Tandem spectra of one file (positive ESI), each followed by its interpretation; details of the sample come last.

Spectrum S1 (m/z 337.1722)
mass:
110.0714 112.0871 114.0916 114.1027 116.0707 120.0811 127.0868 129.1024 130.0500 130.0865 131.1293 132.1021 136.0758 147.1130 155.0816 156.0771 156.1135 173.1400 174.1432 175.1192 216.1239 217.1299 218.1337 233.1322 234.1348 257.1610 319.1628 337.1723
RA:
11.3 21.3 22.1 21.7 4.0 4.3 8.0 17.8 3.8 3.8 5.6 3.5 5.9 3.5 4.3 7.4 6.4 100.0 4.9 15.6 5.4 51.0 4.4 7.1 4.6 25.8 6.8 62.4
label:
[C5H8N3+] [C5H10N3+] [C6H12NO+] [C5H12N3+] - - [C6H11N2O+] - - - [C5H15N4+] - [C8H10NO+] - [C7H11N2O2+] [C6H10N3O2+] [C7H14N3O+] [C7H17N4O+] - [C6H15N4O2+] [C10H18NO4+] [C8H17N4O3+] - - [C10H20NO5+] [C11H21N4O3+] - [C12H25N4O7+ (precursor)]
Ion C12H25N4O7+; neutral C12H24N4O7, RDBE 3; structure open. Elutes at 0.7 min.

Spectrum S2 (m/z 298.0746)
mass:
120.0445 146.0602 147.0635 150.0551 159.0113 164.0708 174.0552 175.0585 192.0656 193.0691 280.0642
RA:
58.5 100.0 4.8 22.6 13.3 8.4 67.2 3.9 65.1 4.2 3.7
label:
[C7H6NO+] [C9H8NO+] - [C8H8NO2+] [C6H7O3S+] [C9H10NO2+] [C10H8NO2+] - [C10H10NO3+] - -
Likely formula C13H15NO5S ([M+H]+, ion C13H16NO5S+). (p = 0.97). Elutes at 3.8 min.

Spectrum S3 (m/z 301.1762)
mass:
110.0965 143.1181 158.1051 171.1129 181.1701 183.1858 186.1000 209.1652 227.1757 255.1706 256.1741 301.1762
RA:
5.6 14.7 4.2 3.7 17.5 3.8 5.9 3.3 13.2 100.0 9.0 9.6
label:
[C7H12N+] [C7H15N2O+] - - [C11H21N2+] - - - [C12H23N2O2+] [C13H23N2O3+] - [C14H25N2O5+ (precursor)]
Likely formula C14H24N2O5 ([M+H]+, ion C14H25N2O5+). Class: Carboxylic acids and derivatives. (p = 0.89). Elutes at 2.6 min.

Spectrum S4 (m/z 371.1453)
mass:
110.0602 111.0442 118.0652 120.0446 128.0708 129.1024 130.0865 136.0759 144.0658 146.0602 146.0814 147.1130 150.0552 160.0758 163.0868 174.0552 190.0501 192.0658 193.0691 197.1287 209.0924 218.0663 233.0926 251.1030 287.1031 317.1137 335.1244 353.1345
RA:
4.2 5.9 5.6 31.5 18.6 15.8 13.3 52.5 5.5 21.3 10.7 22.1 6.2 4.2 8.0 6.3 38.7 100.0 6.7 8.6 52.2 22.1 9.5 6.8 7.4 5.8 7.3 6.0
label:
[C6H8NO+] [C6H7O2+] [C8H8N+] [C7H6NO+] [C6H10NO2+] - [C6H12NO2+] [C8H10NO+] [C6H10NO3+] [C9H8NO+] [C6H12NO3+] [C6H15N2O2+] [C8H8NO2+] [C10H10NO+] [C9H11N2O+] [C10H8NO2+] [C10H8NO3+] [C10H10NO3+] - [C10H17N2O2+] [C10H13N2O3+] [C8H12NO6+] [C12H13N2O3+] [C12H15N2O4+] [C15H15N2O4+] [C16H17N2O5+] [C16H19N2O6+] [C16H21N2O7+]
Likely formula C16H22N2O8 ([M+H]+, ion C16H23N2O8+). Class: Organooxygen compounds. (p = 0.94). Elutes at 0.7 min.
Structure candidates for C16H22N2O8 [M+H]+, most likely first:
  0.19 NC(CC(=O)c1ccccc1NC1OC(CO)C(O)C(O)C1O)C(=O)O
  0.09 Nc1ccccc1C(=O)CC(NC1OC(CO)C(O)C(O)C1O)C(=O)O (in silico)
  0.03 Nc1ccccc1C(=O)CC(NCC(=O)C(O)C(O)C(O)CO)C(=O)O (in silico)
  0.69 something else

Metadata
Organism: Pseudomonas sp. GV021
Mass spectrometer: Q Exactive
Study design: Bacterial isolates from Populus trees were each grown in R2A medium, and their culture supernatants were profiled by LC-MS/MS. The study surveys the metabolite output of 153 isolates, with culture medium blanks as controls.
Medium: R2A
Material: culture supernatant
Method: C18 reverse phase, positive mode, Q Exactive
Strain: Pseudomonas sp. GV021
Extract: methanol-water (1:1)
Study: Populus trees 153 microbial isolates
Repository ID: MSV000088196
